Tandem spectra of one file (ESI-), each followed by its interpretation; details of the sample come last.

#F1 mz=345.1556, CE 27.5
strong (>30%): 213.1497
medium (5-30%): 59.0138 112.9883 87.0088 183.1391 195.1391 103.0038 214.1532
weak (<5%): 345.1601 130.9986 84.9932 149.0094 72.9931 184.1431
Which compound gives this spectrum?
Ion formula C16H25O8-; adduct and structure open. (p = 0.99).
Peak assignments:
  59.0138 C2H3O2-
  87.0088 C3H3O3-
  103.0038 C3H3O4-
  112.9883 C4HO4-
  183.1391 C11H19O2-
  195.1391 C12H19O2-
  213.1497 C12H21O3-

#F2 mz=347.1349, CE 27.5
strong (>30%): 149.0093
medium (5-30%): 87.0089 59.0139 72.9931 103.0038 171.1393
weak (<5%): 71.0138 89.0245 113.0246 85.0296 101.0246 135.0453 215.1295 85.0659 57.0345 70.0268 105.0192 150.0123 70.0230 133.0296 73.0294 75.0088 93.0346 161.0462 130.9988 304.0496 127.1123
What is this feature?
Ion formula C15H23O9-; adduct and structure open. (p = 1.00).
Peak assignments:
  59.0139 C2H3O2-
  72.9931 C2HO3-
  87.0089 C3H3O3-
  103.0038 C3H3O4-
  149.0093 C4H5O6-
  171.1393 C10H19O2-

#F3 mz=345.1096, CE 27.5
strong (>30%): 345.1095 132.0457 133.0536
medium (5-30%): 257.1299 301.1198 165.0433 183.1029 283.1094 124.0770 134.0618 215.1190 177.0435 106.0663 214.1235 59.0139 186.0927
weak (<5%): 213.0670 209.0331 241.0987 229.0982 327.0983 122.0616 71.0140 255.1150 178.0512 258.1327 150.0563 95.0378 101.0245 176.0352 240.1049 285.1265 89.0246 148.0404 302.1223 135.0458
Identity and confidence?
C17H17N2O6-; most likely C17H18N2O6 as [M-H]-. No structure assigned. (p = 0.97).
Peak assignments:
  59.0139 C2H3O2-
  71.0140 C3H3O2-
  101.0245 C4H5O3-
  106.0663 C7H8N-
  122.0616 C7H8NO-
  124.0770 C7H10NO-
  132.0457 C8H6NO-
  133.0536 C8H7NO-•
  134.0618 C8H8NO-
  150.0563 C8H8NO2-
  165.0433 C8H7NO3-•
  176.0352 C9H6NO3-
  177.0435 C9H7NO3-•
  178.0512 C9H8NO3-
  186.0927 C12H12NO-
  213.0670 C12H9N2O2-
  214.1235 C14H16NO-
  215.1190 C13H15N2O-
  229.0982 C13H13N2O2-
  241.0987 C14H13N2O2-
  255.1150 C15H15N2O2- loss of C2H2O4
  257.1299 C15H17N2O2- loss of C2O4
  283.1094 C16H15N2O3- loss of CH2O3
  301.1198 C16H17N2O4- loss of CO2
  327.0983 C17H15N2O5- loss of H2O
  345.1095 precursor

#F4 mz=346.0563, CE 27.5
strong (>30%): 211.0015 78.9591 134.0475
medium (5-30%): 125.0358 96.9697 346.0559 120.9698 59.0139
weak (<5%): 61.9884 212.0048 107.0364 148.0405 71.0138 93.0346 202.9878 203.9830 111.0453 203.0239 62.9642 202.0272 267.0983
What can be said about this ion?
C10H14N5O7P, seen as [M-H]-. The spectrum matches 3'-AMP, Nc1ncnc2c1ncn2C1OC(CO)C(OP(=O)(O)O)C1O (MSI level 2). (Nucleosides, nucleotides, and analogues > Ribonucleoside 3'-phosphates).
Peak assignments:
  78.9591 O3P- metaphosphate
  96.9697 H2O4P- dihydrogen phosphate
  107.0364 C4H3N4-
  120.9698 C2H2O4P-
  134.0475 C5H4N5- deprotonated adenine
  211.0015 C5H8O7P- (*C1OC(CO)C(OP(=O)(O)O)C1O)
  346.0559 precursor

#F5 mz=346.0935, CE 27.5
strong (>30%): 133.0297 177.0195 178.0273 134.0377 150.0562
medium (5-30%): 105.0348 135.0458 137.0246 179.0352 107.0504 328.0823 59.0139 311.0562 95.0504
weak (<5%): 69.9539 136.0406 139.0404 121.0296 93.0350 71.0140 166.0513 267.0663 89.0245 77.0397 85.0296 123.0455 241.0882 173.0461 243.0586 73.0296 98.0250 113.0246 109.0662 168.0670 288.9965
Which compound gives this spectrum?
C17H16NO7-; most likely C17H17NO7 as [M-H]-. No structure assigned. (p = 0.93).
Peak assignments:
  59.0139 C2H3O2-
  95.0504 C6H7O-
  105.0348 C7H5O-
  107.0504 C7H7O-
  133.0297 C8H5O2-
  134.0377 C8H6O2-•
  135.0458 C8H7O2-
  137.0246 C7H5O3-
  139.0404 C7H7O3-
  150.0562 C8H8NO2-
  177.0195 C9H5O4-
  178.0273 C9H6O4-•
  179.0352 C9H7O4-
  311.0562 C17H11O6- loss of H2O + NH3
  328.0823 C17H14NO6- loss of H2O

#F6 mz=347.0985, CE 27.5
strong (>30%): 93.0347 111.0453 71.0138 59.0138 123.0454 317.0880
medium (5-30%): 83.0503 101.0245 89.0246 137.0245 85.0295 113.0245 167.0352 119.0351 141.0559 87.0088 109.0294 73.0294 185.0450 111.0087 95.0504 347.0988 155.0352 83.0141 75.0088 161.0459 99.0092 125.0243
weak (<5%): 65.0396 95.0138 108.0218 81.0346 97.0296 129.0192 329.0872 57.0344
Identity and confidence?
C14H19O10-; most likely C14H20O10 as [M-H]-. No structure assigned. (p = 0.99).
Peak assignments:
  59.0138 C2H3O2-
  65.0396 C5H5-
  71.0138 C3H3O2-
  73.0294 C3H5O2-
  75.0088 C2H3O3-
  81.0346 C5H5O-
  83.0141 C4H3O2-
  83.0503 C5H7O-
  85.0295 C4H5O2-
  87.0088 C3H3O3-
  89.0246 C3H5O3-
  93.0347 C6H5O-
  95.0138 C5H3O2-
  95.0504 C6H7O-
  97.0296 C5H5O2-
  99.0092 C4H3O3-
  101.0245 C4H5O3-
  109.0294 C6H5O2-
  111.0087 C5H3O3-
  111.0453 C6H7O2-
  113.0245 C5H5O3-
  119.0351 C4H7O4-
  123.0454 C7H7O2-
  125.0243 C6H5O3-
  129.0192 C5H5O4-
  137.0245 C7H5O3-
  141.0559 C7H9O3-
  155.0352 C7H7O4-
  161.0459 C6H9O5-
  167.0352 C8H7O4-
  185.0450 C8H9O5-
  317.0880 C13H17O9- loss of CH2O
  329.0872 C14H17O9- loss of H2O
  347.0988 precursor

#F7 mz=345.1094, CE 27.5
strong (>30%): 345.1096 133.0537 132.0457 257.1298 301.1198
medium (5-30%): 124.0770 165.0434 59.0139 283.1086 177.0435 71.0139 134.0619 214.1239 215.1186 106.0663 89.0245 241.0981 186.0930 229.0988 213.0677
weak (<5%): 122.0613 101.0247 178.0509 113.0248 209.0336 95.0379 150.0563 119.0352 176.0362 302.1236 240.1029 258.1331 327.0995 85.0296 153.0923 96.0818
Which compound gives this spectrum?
C17H17N2O6-; most likely C17H18N2O6 as [M-H]-. No structure assigned. (p = 0.98).
Peak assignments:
  59.0139 C2H3O2-
  71.0139 C3H3O2-
  89.0245 C3H5O3-
  101.0247 C4H5O3-
  106.0663 C7H8N-
  113.0248 C5H5O3-
  119.0352 C4H7O4-
  122.0613 C7H8NO-
  124.0770 C7H10NO-
  132.0457 C8H6NO-
  133.0537 C8H7NO-•
  134.0619 C8H8NO-
  150.0563 C8H8NO2-
  165.0434 C8H7NO3-•
  176.0362 C9H6NO3-
  177.0435 C9H7NO3-•
  178.0509 C9H8NO3-
  186.0930 C12H12NO-
  213.0677 C12H9N2O2-
  214.1239 C14H16NO-
  215.1186 C13H15N2O-
  229.0988 C13H13N2O2-
  240.1029 C15H14NO2-
  241.0981 C14H13N2O2-
  257.1298 C15H17N2O2- loss of C2O4
  283.1086 C16H15N2O3- loss of CH2O3
  301.1198 C16H17N2O4- loss of CO2
  327.0995 C17H15N2O5- loss of H2O
  345.1096 precursor

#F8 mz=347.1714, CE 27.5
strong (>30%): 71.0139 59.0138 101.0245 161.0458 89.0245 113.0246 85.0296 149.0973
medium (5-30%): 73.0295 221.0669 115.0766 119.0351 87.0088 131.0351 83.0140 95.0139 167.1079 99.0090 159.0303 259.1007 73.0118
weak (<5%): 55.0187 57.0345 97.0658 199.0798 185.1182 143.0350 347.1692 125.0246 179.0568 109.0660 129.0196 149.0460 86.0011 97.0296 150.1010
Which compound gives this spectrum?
C16H27O8-; most likely C16H28O8 as [M-H]-. No structure assigned. (p = 0.93).
Peak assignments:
  55.0187 C3H3O-
  57.0345 C3H5O-
  59.0138 C2H3O2-
  71.0139 C3H3O2-
  73.0295 C3H5O2-
  83.0140 C4H3O2-
  85.0296 C4H5O2-
  87.0088 C3H3O3-
  89.0245 C3H5O3-
  95.0139 C5H3O2-
  97.0658 C6H9O-
  99.0090 C4H3O3-
  101.0245 C4H5O3-
  113.0246 C5H5O3-
  115.0766 C6H11O2-
  119.0351 C4H7O4-
  131.0351 C5H7O4-
  149.0973 C10H13O-
  159.0303 C6H7O5-
  161.0458 C6H9O5-
  167.1079 C10H15O2-
  185.1182 C10H17O3-
  221.0669 C8H13O7-
  347.1692 precursor

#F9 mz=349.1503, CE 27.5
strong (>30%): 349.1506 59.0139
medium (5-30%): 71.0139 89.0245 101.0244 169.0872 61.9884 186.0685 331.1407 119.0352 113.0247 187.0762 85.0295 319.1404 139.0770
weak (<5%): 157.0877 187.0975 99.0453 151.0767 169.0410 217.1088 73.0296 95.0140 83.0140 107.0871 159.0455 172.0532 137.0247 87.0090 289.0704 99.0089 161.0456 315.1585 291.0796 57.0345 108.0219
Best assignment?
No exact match. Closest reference: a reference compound, CC1=C(COC2OC(CO)C(O)C(O)C2O)C(C(CO)C(=O)O)CC1 ([M-H]- 361.1504), shifted by -12.0000 (-C). Likely C15H26O9, observed as [M-H]-. Treat the relationship as a lead only.
Peak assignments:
  59.0139 C2H3O2-
  71.0139 C3H3O2-
  73.0296 C3H5O2-
  83.0140 C4H3O2-
  85.0295 C4H5O2-
  87.0090 C3H3O3-
  89.0245 C3H5O3-
  95.0140 C5H3O2-
  101.0244 C4H5O3-
  107.0871 C8H11-
  113.0247 C5H5O3-
  119.0352 C4H7O4-
  139.0770 C8H11O2-
  151.0767 C9H11O2-
  157.0877 C8H13O3-
  161.0456 C6H9O5-
  169.0872 C9H13O3-
  187.0975 C9H15O4-
  319.1404 C14H23O8- loss of CH2O
  331.1407 C15H23O8- loss of H2O
  349.1506 precursor

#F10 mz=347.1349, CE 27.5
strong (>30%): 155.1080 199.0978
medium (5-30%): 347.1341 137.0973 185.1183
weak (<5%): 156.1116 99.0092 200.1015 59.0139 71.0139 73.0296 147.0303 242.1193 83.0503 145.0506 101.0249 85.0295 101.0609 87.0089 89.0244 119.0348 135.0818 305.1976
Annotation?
Ion formula C15H23O9-; adduct and structure open. (p = 0.99).
Peak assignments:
  137.0973 C9H13O-
  155.1080 C9H15O2-
  185.1183 C10H17O3-
  199.0978 C10H15O4-
  347.1341 precursor

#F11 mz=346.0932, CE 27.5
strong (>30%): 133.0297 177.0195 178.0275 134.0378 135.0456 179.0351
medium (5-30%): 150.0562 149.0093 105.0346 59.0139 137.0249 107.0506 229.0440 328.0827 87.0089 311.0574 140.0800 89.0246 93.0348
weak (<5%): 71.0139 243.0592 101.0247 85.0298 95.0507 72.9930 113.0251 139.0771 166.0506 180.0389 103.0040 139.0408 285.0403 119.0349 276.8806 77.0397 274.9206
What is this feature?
C17H16NO7-; most likely C17H17NO7 as [M-H]-. No structure assigned. (p = 0.92).
Peak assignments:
  59.0139 C2H3O2-
  71.0139 C3H3O2-
  87.0089 C3H3O3-
  89.0246 C3H5O3-
  93.0348 C6H5O-
  105.0346 C7H5O-
  107.0506 C7H7O-
  133.0297 C8H5O2-
  134.0378 C8H6O2-•
  135.0456 C8H7O2-
  137.0249 C7H5O3-
  149.0093 C4H5O6-
  150.0562 C8H8NO2-
  177.0195 C9H5O4-
  178.0275 C9H6O4-•
  179.0351 C9H7O4-
  311.0574 C17H11O6- loss of H2O + NH3
  328.0827 C17H14NO6- loss of H2O

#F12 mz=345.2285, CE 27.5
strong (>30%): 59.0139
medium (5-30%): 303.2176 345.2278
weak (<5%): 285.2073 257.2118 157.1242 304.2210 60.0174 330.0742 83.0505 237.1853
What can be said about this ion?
C18H33O6-; most likely C18H34O6 as [M-H]-. No structure assigned. (p = 0.85).
Peak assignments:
  59.0139 C2H3O2-
  303.2176 C16H31O5- loss of C2H2O
  345.2278 precursor

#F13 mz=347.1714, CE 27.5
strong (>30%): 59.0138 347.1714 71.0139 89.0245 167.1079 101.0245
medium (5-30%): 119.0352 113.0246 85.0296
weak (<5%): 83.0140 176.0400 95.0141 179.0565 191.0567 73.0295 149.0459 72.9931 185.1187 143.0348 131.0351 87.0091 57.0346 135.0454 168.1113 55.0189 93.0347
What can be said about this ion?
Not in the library, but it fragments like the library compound (CC1=C(COC2OC(CO)C(O)C(O)C2O)C(C(CO)C(=O)O)CC1) offset by -13.9793 = +H2 -O. That gives C16H28O8 ([M-H]-). Suggests a carbonyl reduced to CH2. The link is tentative.
Peak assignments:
  55.0189 C3H3O-
  57.0346 C3H5O-
  59.0138 C2H3O2-
  71.0139 C3H3O2-
  72.9931 C2HO3-
  73.0295 C3H5O2-
  83.0140 C4H3O2-
  85.0296 C4H5O2-
  87.0091 C3H3O3-
  89.0245 C3H5O3-
  95.0141 C5H3O2-
  101.0245 C4H5O3-
  113.0246 C5H5O3-
  119.0352 C4H7O4-
  131.0351 C5H7O4-
  143.0348 C6H7O4-
  149.0459 C5H9O5-
  167.1079 C10H15O2-
  179.0565 C6H11O6-
  347.1714 precursor

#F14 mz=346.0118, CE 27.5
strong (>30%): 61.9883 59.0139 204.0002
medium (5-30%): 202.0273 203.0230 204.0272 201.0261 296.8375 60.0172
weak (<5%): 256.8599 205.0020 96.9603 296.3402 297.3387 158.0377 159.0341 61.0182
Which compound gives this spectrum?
No annotation.

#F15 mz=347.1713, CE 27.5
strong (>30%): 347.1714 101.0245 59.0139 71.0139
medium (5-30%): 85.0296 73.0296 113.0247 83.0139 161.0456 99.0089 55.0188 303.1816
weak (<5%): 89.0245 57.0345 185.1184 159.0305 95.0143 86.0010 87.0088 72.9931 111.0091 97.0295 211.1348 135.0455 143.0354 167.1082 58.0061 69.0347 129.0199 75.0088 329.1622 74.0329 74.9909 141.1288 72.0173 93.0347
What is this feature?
C16H27O8-; most likely C16H28O8 as [M-H]-. No structure assigned. (p = 0.96).
Peak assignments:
  55.0188 C3H3O-
  57.0345 C3H5O-
  59.0139 C2H3O2-
  71.0139 C3H3O2-
  73.0296 C3H5O2-
  83.0139 C4H3O2-
  85.0296 C4H5O2-
  87.0088 C3H3O3-
  89.0245 C3H5O3-
  95.0143 C5H3O2-
  99.0089 C4H3O3-
  101.0245 C4H5O3-
  113.0247 C5H5O3-
  159.0305 C6H7O5-
  161.0456 C6H9O5-
  185.1184 C10H17O3-
  303.1816 C15H27O6- loss of CO2
  347.1714 precursor

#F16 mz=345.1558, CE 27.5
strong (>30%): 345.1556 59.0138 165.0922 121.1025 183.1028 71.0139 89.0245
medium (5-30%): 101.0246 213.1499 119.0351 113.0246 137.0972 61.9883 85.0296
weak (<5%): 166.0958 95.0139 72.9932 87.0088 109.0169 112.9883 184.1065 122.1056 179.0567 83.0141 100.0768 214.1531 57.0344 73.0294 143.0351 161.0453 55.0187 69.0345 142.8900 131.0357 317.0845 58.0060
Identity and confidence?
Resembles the [M-H]- spectrum of Hydroxytyrosol 1-O-glucoside (OCC1OC(OCCc2ccc(O)c(O)c2)C(O)C(O)C1O, m/z 315.1085); the precursor differs by +C2H6. Formula C16H26O8, [M-H]-. The link is tentative.
Peak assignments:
  55.0187 C3H3O-
  57.0344 C3H5O-
  59.0138 C2H3O2-
  71.0139 C3H3O2-
  72.9932 C2HO3-
  73.0294 C3H5O2-
  83.0141 C4H3O2-
  85.0296 C4H5O2-
  87.0088 C3H3O3-
  89.0245 C3H5O3-
  95.0139 C5H3O2-
  101.0246 C4H5O3-
  113.0246 C5H5O3-
  119.0351 C4H7O4-
  131.0357 C5H7O4-
  143.0351 C6H7O4-
  161.0453 C6H9O5-
  165.0922 C10H13O2-
  179.0567 C6H11O6-
  183.1028 C10H15O3-
  345.1556 precursor

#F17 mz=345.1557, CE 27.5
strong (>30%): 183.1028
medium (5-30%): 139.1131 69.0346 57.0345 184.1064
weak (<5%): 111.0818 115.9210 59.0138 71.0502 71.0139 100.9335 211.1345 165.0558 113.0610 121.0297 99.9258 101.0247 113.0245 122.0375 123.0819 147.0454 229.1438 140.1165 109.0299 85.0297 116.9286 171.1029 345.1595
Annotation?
C16H25O8-; most likely C16H26O8 as [M-H]-. No structure assigned. (p = 0.95).
Peak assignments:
  57.0345 C3H5O-
  59.0138 C2H3O2-
  69.0346 C4H5O-
  71.0502 C4H7O-
  111.0818 C7H11O-
  139.1131 C9H15O-
  183.1028 C10H15O3-
  345.1595 precursor

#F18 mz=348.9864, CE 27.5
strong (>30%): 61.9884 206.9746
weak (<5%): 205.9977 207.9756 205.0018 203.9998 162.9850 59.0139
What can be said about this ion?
Unassigned.

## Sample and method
Source given for the study: Clematis chinensis
MS platform: Q Exactive
Study: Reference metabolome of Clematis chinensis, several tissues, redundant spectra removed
